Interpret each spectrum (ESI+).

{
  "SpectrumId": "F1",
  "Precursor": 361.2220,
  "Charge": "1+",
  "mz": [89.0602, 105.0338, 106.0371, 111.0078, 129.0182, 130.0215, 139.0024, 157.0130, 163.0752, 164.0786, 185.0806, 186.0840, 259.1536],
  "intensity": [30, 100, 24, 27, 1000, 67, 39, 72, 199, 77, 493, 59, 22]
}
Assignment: Tributyl citrate, CCCCOC(=O)CC(O)(CC(=O)OCCCC)C(=O)OCCCC or a close isomer (C18H32O7, [M+H]+). Confidence 0.99. Elutes at 5.4 min.
Possible structures for C18H32O7 [M+H]+ (probability): 39% Tributyl citrate, CCCCOC(=O)CC(O)(CC(=O)OCCCC)C(=O)OCCCC; 10% dibutyl 2-(1-butylperoxyethenyl)-2-hydroxybutanedioate, C=C(OOCCCC)C(O)(CC(=O)OCCCC)C(=O)OCCCC; 7% tris(2-methylpropyl) 2-hydroxypropane-1,2,3-tricarboxylate, CC(C)COC(=O)CC(O)(CC(=O)OCC(C)C)C(=O)OCC(C)C; 44% other
Annotated peaks: 105.0338 = C7H5O+; 129.0182 = C5H5O4+; 157.0130 = C6H5O5+; 163.0752 = C10H11O2+; 185.0806 = C9H13O4+

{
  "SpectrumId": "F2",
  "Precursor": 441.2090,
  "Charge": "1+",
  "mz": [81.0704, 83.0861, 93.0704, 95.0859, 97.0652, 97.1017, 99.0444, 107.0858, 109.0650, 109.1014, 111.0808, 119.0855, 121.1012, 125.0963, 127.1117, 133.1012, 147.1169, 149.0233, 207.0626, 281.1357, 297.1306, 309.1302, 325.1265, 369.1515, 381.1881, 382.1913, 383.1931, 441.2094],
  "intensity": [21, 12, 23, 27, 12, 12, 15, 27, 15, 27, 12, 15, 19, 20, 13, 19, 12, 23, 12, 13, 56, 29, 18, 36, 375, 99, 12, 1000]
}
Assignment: C20H34NaO9+; most likely C20H34O9 as [M+Na]+. No structure assigned. Confidence 0.97. Elutes at 5.1 min.
Annotated peaks: 81.0704 = C6H9+; 93.0704 = C7H9+; 95.0859 = C7H11+; 99.0444 = C5H7O2+; 107.0858 = C8H11+; 109.0650 = C7H9O+; 109.1014 = C8H13+; 133.1012 = C10H13+; 149.0233 = C8H5O3+; 297.1306 = C13H22NaO6+; 309.1302 = C14H22NaO6+; 325.1265 = C14H22NaO7+; 369.1515 = C16H26NaO8+; 381.1881 = C18H30NaO7+; 441.2094 = C20H34NaO9+ (precursor)

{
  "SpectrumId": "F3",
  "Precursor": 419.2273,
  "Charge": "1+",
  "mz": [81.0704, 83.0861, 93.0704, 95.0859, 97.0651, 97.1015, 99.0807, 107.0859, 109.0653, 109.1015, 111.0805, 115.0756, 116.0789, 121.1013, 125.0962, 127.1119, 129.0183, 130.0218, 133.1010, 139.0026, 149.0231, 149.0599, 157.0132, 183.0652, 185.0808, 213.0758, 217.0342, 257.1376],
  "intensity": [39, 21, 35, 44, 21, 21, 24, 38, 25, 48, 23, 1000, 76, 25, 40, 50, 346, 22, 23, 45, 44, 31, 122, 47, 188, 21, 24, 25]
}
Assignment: C20H35O9+; most likely C20H34O9 as [M+H]+. No structure assigned. Class: Carboxylic acids and derivatives. Confidence 0.96. Elutes at 5.1 min.
Possible structures for C20H34O9 [M+H]+ (probability): 10% CCCCOC(=O)COC(=O)CC(O)(CC(=O)OCCCC)C(=O)OCCCC; 6% CCCCOC(=O)COC(=O)C(O)(CC(=O)OCCCC)CC(=O)OCCCC; 84% other
Annotated peaks: 95.0859 = C7H11+; 109.1015 = C8H13+; 115.0756 = C6H11O2+; 127.1119 = C8H15O+; 129.0183 = C5H5O4+; 149.0231 = C8H5O3+; 157.0132 = C6H5O5+; 183.0652 = C9H11O4+; 185.0808 = C9H13O4+

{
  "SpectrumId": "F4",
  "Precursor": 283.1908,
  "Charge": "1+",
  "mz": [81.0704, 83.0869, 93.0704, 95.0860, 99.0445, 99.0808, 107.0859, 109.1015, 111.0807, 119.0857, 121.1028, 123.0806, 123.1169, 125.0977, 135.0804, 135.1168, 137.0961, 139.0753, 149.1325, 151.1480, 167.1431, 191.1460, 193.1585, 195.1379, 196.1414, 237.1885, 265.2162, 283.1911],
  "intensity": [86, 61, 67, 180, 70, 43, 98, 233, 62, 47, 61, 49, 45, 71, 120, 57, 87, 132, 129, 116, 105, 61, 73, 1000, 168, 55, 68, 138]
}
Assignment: C16H27O4+; most likely C16H26O4 as [M+H]+. No structure assigned. Confidence 0.93. Elutes at 5.1 min.
Annotated peaks: 81.0704 = C6H9+; 93.0704 = C7H9+; 95.0860 = C7H11+; 99.0445 = C5H7O2+; 99.0808 = C6H11O+; 107.0859 = C8H11+; 109.1015 = C8H13+; 111.0807 = C7H11O+; 119.0857 = C9H11+; 123.1169 = C9H15+; 135.1168 = C10H15+; 137.0961 = C9H13O+; 139.0753 = C8H11O2+; 149.1325 = C11H17+; 151.1480 = C11H19+; 167.1431 = C11H19O+; 193.1585 = C13H21O+; 195.1379 = C12H19O2+; 283.1911 = C16H27O4+ (precursor)

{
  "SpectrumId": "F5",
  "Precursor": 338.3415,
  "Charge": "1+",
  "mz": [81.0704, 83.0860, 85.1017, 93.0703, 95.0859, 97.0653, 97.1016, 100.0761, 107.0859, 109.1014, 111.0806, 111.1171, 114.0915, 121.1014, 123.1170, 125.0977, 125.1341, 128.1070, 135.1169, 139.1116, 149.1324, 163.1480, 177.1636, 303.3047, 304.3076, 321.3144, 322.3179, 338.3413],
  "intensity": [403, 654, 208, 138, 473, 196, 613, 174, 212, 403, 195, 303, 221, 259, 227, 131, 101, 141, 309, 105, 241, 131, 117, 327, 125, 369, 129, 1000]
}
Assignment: Lipid FA 22:1 amide (C22H43NO, [M+H]+), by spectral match. (fatty acid amide). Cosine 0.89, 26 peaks. Elutes at 5.9 min.
Annotated peaks: 81.0704 = C6H9+; 83.0860 = C6H11+; 85.1017 = C6H13+; 93.0703 = C7H9+; 95.0859 = C7H11+; 97.0653 = C6H9O+; 97.1016 = C7H13+; 100.0761 = C5H10NO+; 107.0859 = C8H11+; 109.1014 = C8H13+; 111.0806 = C7H11O+; 111.1171 = C8H15+; 114.0915 = C6H12NO+; 123.1170 = C9H15+; 128.1070 = C7H14NO+; 135.1169 = C10H15+; 139.1116 = C9H15O+; 149.1324 = C11H17+; 163.1480 = C12H19+; 177.1636 = C13H21+; 303.3047 = C22H39+; 321.3144 = C22H41O+; 338.3413 = C22H44NO+ (precursor)

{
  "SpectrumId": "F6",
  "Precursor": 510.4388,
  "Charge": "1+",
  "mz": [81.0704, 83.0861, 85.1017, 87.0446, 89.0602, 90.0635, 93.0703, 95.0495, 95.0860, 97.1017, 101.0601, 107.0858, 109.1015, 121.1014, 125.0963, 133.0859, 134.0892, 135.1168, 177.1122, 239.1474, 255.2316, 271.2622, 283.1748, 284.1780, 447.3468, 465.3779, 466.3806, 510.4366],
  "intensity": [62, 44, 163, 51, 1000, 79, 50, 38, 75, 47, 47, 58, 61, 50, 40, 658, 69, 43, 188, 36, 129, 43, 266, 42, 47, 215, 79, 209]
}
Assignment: C27H60NO7+; most likely C27H56O7 as [M+NH4]+. No structure assigned. Class: Organooxygen compounds. Confidence 0.93. Elutes at 5.6 min.
Possible structures for C27H56O7 [M+NH4]+ (probability): 46% CCCCCCCCCCCCCCCOCCOCCOCCOCCOCCOCCO; 54% other
Annotated peaks: 81.0704 = C6H9+; 83.0861 = C6H11+; 85.1017 = C6H13+; 87.0446 = C4H7O2+; 93.0703 = C7H9+; 95.0860 = C7H11+; 97.1017 = C7H13+; 101.0601 = C5H9O2+; 107.0858 = C8H11+; 109.1015 = C8H13+; 135.1168 = C10H15+; 255.2316 = C16H31O2+; 271.2622 = C17H35O2+; 283.1748 = C12H27O7+; 465.3779 = C25H53O7+; 510.4366 = C27H60NO7+ (precursor)

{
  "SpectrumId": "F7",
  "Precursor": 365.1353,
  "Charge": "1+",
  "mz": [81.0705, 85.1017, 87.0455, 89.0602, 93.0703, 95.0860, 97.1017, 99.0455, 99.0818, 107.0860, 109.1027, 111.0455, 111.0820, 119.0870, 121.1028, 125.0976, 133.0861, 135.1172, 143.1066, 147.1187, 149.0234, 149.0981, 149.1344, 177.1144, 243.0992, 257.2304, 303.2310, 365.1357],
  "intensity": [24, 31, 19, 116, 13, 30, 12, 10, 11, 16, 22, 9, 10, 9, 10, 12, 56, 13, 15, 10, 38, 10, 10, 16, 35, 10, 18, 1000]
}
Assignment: C20H22NaO5+; most likely C20H22O5 as [M+Na]+. No structure assigned. Confidence 0.91. Elutes at 5.5 min.
Annotated peaks: 81.0705 = C6H9+; 85.1017 = C6H13+; 93.0703 = C7H9+; 95.0860 = C7H11+; 97.1017 = C7H13+; 107.0860 = C8H11+; 135.1172 = C10H15+; 143.1066 = C8H15O2+; 149.0234 = C8H5O3+; 243.0992 = C13H16NaO3+; 365.1357 = C20H22NaO5+ (precursor)

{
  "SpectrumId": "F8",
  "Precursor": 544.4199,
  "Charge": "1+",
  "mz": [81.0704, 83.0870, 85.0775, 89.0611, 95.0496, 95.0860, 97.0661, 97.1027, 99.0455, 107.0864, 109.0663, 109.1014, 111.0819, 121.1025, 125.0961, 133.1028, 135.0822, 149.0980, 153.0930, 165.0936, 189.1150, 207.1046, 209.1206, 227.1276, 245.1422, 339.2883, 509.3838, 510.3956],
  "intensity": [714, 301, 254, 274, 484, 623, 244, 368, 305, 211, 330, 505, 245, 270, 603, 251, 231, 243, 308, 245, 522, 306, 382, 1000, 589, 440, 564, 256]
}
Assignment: The ion is C30H58NO7+. Confidence 0.95. Elutes at 5.9 min.
Annotated peaks: 81.0704 = C6H9+; 95.0496 = C6H7O+; 95.0860 = C7H11+; 107.0864 = C8H11+; 109.1014 = C8H13+; 189.1150 = C12H15NO+•; 207.1046 = C15H13N+•; 209.1206 = C15H15N+•; 227.1276 = C12H19O4+; 245.1422 = C15H19NO2+•; 339.2883 = C21H39O3+; 509.3838 = C30H53O6+

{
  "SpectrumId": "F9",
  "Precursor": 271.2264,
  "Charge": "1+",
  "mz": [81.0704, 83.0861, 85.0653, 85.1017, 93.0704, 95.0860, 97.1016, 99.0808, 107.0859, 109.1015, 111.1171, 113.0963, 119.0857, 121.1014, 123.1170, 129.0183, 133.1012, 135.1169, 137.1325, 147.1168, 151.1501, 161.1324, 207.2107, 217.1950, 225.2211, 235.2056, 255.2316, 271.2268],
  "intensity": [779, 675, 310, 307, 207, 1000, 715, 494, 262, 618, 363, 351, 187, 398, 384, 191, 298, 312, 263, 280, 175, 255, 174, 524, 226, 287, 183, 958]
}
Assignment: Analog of 12-Hydroxy lauric acid (O=C(O)CCCCCCCCCCCO); mass difference +54.0470, +C4H6. Ion C16H31O3+, neutral C16H30O3. The link is tentative. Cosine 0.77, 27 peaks. Elutes at 5.3 min.
Annotated peaks: 81.0704 = C6H9+; 83.0861 = C6H11+; 85.0653 = C5H9O+; 85.1017 = C6H13+; 93.0704 = C7H9+; 95.0860 = C7H11+; 97.1016 = C7H13+; 99.0808 = C6H11O+; 107.0859 = C8H11+; 109.1015 = C8H13+; 111.1171 = C8H15+; 113.0963 = C7H13O+; 123.1170 = C9H15+; 133.1012 = C10H13+; 135.1169 = C10H15+; 137.1325 = C10H17+; 147.1168 = C11H15+; 217.1950 = C16H25+; 235.2056 = C16H27O+; 271.2268 = C16H31O3+ (precursor)

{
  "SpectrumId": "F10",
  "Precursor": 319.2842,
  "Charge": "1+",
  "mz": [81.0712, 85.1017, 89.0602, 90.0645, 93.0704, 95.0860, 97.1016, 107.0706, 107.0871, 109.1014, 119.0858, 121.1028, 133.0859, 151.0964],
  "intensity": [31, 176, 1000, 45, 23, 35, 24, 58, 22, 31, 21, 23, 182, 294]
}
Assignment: Level 3: C18H38O4 | [M+H]+ | Triethylene Glycol Monododecyl Ether or isomer | CCCCCCCCCCCCOCCOCCOCCO The spectrum does not place double bonds or branches. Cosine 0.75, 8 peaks. Elutes at 5.4 min.
Annotated peaks: 85.1017 = C6H13+; 97.1016 = C7H13+; 107.0706 = C4H11O3+; 151.0964 = C6H15O4+

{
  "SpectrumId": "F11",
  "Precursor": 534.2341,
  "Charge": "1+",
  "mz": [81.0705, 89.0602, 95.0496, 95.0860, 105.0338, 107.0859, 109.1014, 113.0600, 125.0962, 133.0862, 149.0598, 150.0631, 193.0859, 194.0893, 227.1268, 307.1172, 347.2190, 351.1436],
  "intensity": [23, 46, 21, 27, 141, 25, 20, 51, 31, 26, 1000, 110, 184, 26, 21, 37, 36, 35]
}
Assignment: C27H36NO10+; most likely C27H32O10 as [M+NH4]+. No structure assigned. Class: Benzene and substituted derivatives. Confidence 0.90. Elutes at 5.2 min.
Possible structures for C27H32O10 [M+NH4]+ (probability): 17% O=C(CCCC(=O)OCCOCCOC(=O)c1ccccc1)OCCOCCOC(=O)c1ccccc1 (in silico); 3% CC(CC(=O)OCCOCCOC(=O)c1ccccc1)C(=O)OCCOCCOC(=O)c1ccccc1 (in silico); 80% other
Annotated peaks: 89.0602 = C4H9O2+; 105.0338 = C7H5O+; 113.0600 = C6H9O2+; 149.0598 = C9H9O2+; 193.0859 = C11H13O3+

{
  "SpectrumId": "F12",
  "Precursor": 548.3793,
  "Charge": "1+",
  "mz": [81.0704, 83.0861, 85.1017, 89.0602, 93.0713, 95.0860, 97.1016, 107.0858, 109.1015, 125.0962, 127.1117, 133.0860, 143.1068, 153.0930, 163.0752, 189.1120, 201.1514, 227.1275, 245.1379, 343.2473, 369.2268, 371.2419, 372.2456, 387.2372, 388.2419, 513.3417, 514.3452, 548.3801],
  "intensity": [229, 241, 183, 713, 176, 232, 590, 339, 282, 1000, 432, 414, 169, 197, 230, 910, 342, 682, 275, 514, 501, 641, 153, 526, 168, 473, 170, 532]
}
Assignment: The ion is C28H54NO9+. Confidence 0.93. Elutes at 5.4 min.
Annotated peaks: 81.0704 = C6H9+; 83.0861 = C6H11+; 85.1017 = C6H13+; 89.0602 = C4H9O2+; 95.0860 = C7H11+; 97.1016 = C7H13+; 107.0858 = C8H11+; 109.1015 = C8H13+; 127.1117 = C8H15O+; 133.0860 = C6H13O3+; 143.1068 = C8H15O2+; 163.0752 = C10H11O2+; 189.1120 = C9H17O4+; 201.1514 = C14H19N+•; 227.1275 = C12H19O4+; 245.1379 = C12H21O5+; 343.2473 = C19H35O5+; 371.2419 = C20H35O6+; 387.2372 = C20H35O7+; 513.3417 = C28H49O8+; 548.3801 = C28H54NO9+ (precursor)

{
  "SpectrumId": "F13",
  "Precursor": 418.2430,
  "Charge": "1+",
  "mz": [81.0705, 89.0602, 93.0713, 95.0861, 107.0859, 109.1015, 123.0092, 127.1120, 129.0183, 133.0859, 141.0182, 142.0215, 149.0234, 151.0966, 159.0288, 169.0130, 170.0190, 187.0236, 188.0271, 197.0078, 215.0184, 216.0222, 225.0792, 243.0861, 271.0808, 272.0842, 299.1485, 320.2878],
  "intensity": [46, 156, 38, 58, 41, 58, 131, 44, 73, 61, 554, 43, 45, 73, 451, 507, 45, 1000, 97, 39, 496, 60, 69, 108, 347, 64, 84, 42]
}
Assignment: C20H36NO8+; most likely C20H32O8 as [M+NH4]+. No structure assigned. Class: Carboxylic acids and derivatives. Confidence 0.95. Elutes at 5.4 min.
Annotated peaks: 81.0705 = C6H9+; 89.0602 = C4H9O2+; 95.0861 = C7H11+; 107.0859 = C8H11+; 109.1015 = C8H13+; 127.1120 = C8H15O+; 129.0183 = C5H5O4+; 133.0859 = C6H13O3+; 141.0182 = C6H5O4+; 149.0234 = C8H5O3+; 151.0966 = C6H15O4+; 159.0288 = C6H7O5+; 169.0130 = C7H5O5+; 187.0236 = C7H7O6+; 215.0184 = C8H7O7+; 243.0861 = C11H15O6+; 299.1485 = C15H23O6+

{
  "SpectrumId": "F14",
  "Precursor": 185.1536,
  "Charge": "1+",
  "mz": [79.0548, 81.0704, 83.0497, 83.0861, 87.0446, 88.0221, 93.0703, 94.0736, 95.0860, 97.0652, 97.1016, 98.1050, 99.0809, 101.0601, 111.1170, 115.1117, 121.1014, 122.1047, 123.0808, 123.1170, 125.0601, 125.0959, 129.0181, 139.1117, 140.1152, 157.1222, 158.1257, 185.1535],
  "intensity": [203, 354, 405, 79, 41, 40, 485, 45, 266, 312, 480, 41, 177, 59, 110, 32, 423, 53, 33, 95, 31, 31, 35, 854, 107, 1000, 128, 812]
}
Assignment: The ion is C11H21O2+. Confidence 0.99. Elutes at 5.1 min.
Annotated peaks: 79.0548 = C6H7+; 81.0704 = C6H9+; 83.0497 = C5H7O+; 83.0861 = C6H11+; 87.0446 = C4H7O2+; 93.0703 = C7H9+; 95.0860 = C7H11+; 97.0652 = C6H9O+; 97.1016 = C7H13+; 99.0809 = C6H11O+; 101.0601 = C5H9O2+; 111.1170 = C8H15+; 123.1170 = C9H15+; 139.1117 = C9H15O+; 157.1222 = C9H17O2+; 185.1535 = C11H21O2+ (precursor)

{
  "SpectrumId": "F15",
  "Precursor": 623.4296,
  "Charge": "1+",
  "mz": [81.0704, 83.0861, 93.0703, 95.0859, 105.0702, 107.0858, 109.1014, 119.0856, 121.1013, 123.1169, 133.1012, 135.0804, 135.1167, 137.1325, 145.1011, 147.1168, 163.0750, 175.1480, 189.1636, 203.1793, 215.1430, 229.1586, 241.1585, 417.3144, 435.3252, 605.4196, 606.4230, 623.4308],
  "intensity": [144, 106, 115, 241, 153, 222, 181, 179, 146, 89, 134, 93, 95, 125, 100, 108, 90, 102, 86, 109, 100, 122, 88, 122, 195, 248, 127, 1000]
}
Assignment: The ion is C39H59O6+. Confidence 0.96. Elutes at 5.5 min.
Annotated peaks: 81.0704 = C6H9+; 83.0861 = C6H11+; 93.0703 = C7H9+; 95.0859 = C7H11+; 105.0702 = C8H9+; 107.0858 = C8H11+; 109.1014 = C8H13+; 119.0856 = C9H11+; 123.1169 = C9H15+; 133.1012 = C10H13+; 135.1167 = C10H15+; 137.1325 = C10H17+; 145.1011 = C11H13+; 147.1168 = C11H15+; 163.0750 = C10H11O2+; 175.1480 = C13H19+; 189.1636 = C14H21+; 203.1793 = C15H23+; 215.1430 = C15H19O+; 229.1586 = C16H21O+; 241.1585 = C17H21O+; 417.3144 = C30H41O+; 435.3252 = C30H43O2+; 605.4196 = C39H57O5+; 623.4308 = C39H59O6+ (precursor)

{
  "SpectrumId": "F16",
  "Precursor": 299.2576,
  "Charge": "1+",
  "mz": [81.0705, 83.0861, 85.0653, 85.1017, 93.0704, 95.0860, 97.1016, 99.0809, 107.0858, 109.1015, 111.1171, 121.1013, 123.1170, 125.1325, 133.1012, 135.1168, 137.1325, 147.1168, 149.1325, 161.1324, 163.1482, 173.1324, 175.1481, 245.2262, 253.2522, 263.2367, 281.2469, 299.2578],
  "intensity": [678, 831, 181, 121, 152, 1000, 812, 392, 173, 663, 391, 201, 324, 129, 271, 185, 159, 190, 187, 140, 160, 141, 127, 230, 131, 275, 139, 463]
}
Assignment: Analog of FA 18:2; mass difference +18.0106, +H2O. Ion formula C18H35O3+. Reads as water added: a hydrated form, or a less dehydrated ion of the same compound. The formula is firmer than the structure. Elutes at 5.5 min.
Annotated peaks: 81.0705 = C6H9+; 83.0861 = C6H11+; 85.0653 = C5H9O+; 85.1017 = C6H13+; 93.0704 = C7H9+; 95.0860 = C7H11+; 97.1016 = C7H13+; 99.0809 = C6H11O+; 107.0858 = C8H11+; 109.1015 = C8H13+; 111.1171 = C8H15+; 123.1170 = C9H15+; 125.1325 = C9H17+; 133.1012 = C10H13+; 135.1168 = C10H15+; 137.1325 = C10H17+; 147.1168 = C11H15+; 149.1325 = C11H17+; 161.1324 = C12H17+; 163.1482 = C12H19+; 245.2262 = C18H29+; 263.2367 = C18H31O+; 281.2469 = C18H33O2+; 299.2578 = C18H35O3+ (precursor)

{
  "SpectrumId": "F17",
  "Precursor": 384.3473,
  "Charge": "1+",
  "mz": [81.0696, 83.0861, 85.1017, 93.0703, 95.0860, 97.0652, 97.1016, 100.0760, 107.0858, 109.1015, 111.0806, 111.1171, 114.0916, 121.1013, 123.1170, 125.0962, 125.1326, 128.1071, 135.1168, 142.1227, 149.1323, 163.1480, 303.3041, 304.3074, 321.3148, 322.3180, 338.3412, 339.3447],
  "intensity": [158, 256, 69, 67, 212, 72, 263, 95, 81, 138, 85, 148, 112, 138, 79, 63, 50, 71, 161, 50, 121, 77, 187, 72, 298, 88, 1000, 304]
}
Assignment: C23H46NO3+; most likely C23H45NO3 as [M+H]+. No structure assigned. Confidence 0.96. Elutes at 5.9 min.
Possible structures for C23H45NO3 [M+H]+ (probability): 7% 23-amino-23-oxotricosanoic acid, NC(=O)CCCCCCCCCCCCCCCCCCCCCC(=O)O; 5% 2-amino-8-oxotricosanoic acid, CCCCCCCCCCCCCCCC(=O)CCCCCC(N)C(=O)O; 88% other
Annotated peaks: 81.0696 = C6H9+; 83.0861 = C6H11+; 85.1017 = C6H13+; 93.0703 = C7H9+; 95.0860 = C7H11+; 97.0652 = C6H9O+; 97.1016 = C7H13+; 100.0760 = C5H10NO+; 107.0858 = C8H11+; 109.1015 = C8H13+; 111.0806 = C7H11O+; 111.1171 = C8H15+; 114.0916 = C6H12NO+; 123.1170 = C9H15+; 125.1326 = C9H17+; 128.1071 = C7H14NO+; 135.1168 = C10H15+; 142.1227 = C8H16NO+; 149.1323 = C11H17+; 163.1480 = C12H19+; 303.3041 = C22H39+; 321.3148 = C22H41O+; 338.3412 = C22H44NO+

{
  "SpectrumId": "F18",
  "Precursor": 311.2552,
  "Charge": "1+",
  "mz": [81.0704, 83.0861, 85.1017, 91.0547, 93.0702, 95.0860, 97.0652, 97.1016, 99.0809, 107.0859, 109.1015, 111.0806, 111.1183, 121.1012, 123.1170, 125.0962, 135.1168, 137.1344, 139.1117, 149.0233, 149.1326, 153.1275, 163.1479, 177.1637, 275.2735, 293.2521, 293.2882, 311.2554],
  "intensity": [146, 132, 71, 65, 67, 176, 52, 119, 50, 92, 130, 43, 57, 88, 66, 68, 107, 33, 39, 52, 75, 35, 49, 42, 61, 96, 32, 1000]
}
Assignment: C17H36NaO3+; most likely C17H36O3 as [M+Na]+. No structure assigned. This ion alone may not settle the call. Confidence 0.93. Elutes at 5.6 min.
Annotated peaks: 81.0704 = C6H9+; 83.0861 = C6H11+; 85.1017 = C6H13+; 93.0702 = C7H9+; 95.0860 = C7H11+; 97.0652 = C6H9O+; 97.1016 = C7H13+; 99.0809 = C6H11O+; 107.0859 = C8H11+; 109.1015 = C8H13+; 111.0806 = C7H11O+; 123.1170 = C9H15+; 135.1168 = C10H15+; 139.1117 = C9H15O+; 149.1326 = C11H17+; 153.1275 = C10H17O+; 163.1479 = C12H19+; 311.2554 = C17H36NaO3+ (precursor)

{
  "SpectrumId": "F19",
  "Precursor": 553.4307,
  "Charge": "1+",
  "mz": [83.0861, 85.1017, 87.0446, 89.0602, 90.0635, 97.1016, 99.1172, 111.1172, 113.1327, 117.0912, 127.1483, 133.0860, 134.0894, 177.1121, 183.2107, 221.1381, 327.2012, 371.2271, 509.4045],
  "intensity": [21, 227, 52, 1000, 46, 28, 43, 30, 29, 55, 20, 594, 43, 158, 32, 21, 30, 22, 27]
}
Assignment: C29H61O9+; most likely C29H60O9 as [M+H]+. No structure assigned. Confidence 0.94. Elutes at 5.6 min.
Possible structures for C29H60O9 [M+H]+ (probability): 36% CCCCCCCCCCCCCOCCOCCOCCOCCOCCOCCOCCOCCO; 5% CC(C)CCCCCCCCCCOCCOCCOCCOCCOCCOCCOCCOCCO; 59% other
Annotated peaks: 85.1017 = C6H13+; 87.0446 = C4H7O2+; 89.0602 = C4H9O2+; 99.1172 = C7H15+; 117.0912 = C6H13O2+; 133.0860 = C6H13O3+; 177.1121 = C8H17O4+

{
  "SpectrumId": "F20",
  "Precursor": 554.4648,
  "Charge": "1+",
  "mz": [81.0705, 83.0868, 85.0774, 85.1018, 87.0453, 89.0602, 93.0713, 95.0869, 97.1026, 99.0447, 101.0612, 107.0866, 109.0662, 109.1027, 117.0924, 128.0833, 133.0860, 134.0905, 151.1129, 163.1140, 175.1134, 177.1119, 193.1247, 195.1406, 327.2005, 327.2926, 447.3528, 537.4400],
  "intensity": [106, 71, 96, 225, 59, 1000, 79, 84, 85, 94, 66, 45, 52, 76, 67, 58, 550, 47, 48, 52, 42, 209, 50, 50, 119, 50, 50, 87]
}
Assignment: C29H64NO8+; most likely C29H60O8 as [M+NH4]+. No structure assigned. Class: Organooxygen compounds. Confidence 0.94. Elutes at 5.9 min.
Possible structures for C29H60O8 [M+NH4]+ (probability): 48% CCCCCCCCCCCCCCCOCCOCCOCCOCCOCCOCCOCCO; 52% other
Annotated peaks: 81.0705 = C6H9+; 85.1018 = C6H13+; 99.0447 = C5H7O2+; 327.2005 = C14H31O8+

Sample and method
Species named by the depositors: Bike
Mass spectrometer: Q Exactive
Study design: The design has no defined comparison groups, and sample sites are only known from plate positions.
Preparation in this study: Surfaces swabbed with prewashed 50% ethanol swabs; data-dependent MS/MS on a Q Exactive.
Extract: 50% ethanol swab
Setting: bike and helmet surfaces
Material: swab of bike, helmet or lock surface
Dataset: Wide MS Course Human Habitat Group 1
